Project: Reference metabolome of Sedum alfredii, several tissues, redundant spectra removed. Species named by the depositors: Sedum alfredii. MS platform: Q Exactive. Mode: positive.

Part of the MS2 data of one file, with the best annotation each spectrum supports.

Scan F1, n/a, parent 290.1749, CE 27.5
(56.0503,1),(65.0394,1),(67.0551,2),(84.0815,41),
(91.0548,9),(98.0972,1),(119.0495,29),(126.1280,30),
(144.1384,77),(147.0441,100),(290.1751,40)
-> Level 3: related to the [M+H]+ ion of Thesinine, O=C(C=Cc1ccc(O)cc1)OCC1CCN2CCCC12, with +H2 (+2.0157 Da). 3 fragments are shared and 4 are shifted. So [M+H]+ of C17H23NO3. Probably two more hydrogens (a reduced form); the site is not known. The link is tentative.
Fragment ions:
- 290.1751 = precursor
- 147.0441 = C9H7O2+
- 144.1384 = C8H18NO+
- 126.1280 = C8H16N+
- 119.0495 = C8H7O+
- 98.0972 = C6H12N+
- 91.0548 = C7H7+
- 84.0815 = C5H10N+
- 67.0551 = C5H7+
- 65.0394 = C5H5+

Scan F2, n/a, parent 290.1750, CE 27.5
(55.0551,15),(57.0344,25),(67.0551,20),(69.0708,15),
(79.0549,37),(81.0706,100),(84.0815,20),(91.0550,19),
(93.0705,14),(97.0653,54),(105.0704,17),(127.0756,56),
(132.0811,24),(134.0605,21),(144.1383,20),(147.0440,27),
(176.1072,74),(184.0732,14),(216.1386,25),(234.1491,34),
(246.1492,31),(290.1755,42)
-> Ion formula C17H24NO3+; adduct and structure open. Estimated probability 0.97.
Fragment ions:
- 290.1755 = precursor
- 246.1492 = C15H20NO2+ loss of C2H4O
- 234.1491 = C14H20NO2+ loss of C3H4O
- 216.1386 = C14H18NO+ loss of C3H6O2
- 176.1072 = C11H14NO+
- 147.0440 = C9H7O2+
- 144.1383 = C8H18NO+
- 134.0605 = C8H8NO+
- 132.0811 = C9H10N+
- 127.0756 = C7H11O2+
- 105.0704 = C8H9+
- 97.0653 = C6H9O+
- 93.0705 = C7H9+
- 91.0550 = C7H7+
- 84.0815 = C5H10N+
- 81.0706 = C6H9+
- 79.0549 = C6H7+
- 69.0708 = C5H9+
- 67.0551 = C5H7+
- 57.0344 = C3H5O+
- 55.0551 = C4H7+

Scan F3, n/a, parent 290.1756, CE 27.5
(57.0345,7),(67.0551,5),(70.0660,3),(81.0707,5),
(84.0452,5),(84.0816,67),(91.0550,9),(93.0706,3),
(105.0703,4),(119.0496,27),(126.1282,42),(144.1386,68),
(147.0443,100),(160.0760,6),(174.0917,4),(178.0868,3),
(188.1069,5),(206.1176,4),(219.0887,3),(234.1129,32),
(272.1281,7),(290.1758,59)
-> Ion formula C17H24NO3+; adduct and structure open. Class: Cinnamic acids and derivatives. Estimated probability 1.00.
Fragment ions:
- 290.1758 = precursor
- 234.1129 = C13H16NO3+ loss of C4H8
- 188.1069 = C12H14NO+
- 174.0917 = C11H12NO+
- 160.0760 = C10H10NO+
- 147.0443 = C9H7O2+
- 144.1386 = C8H18NO+
- 126.1282 = C8H16N+
- 119.0496 = C8H7O+
- 91.0550 = C7H7+
- 84.0816 = C5H10N+
- 84.0452 = C4H6NO+
- 81.0707 = C6H9+
- 67.0551 = C5H7+
- 57.0345 = C3H5O+
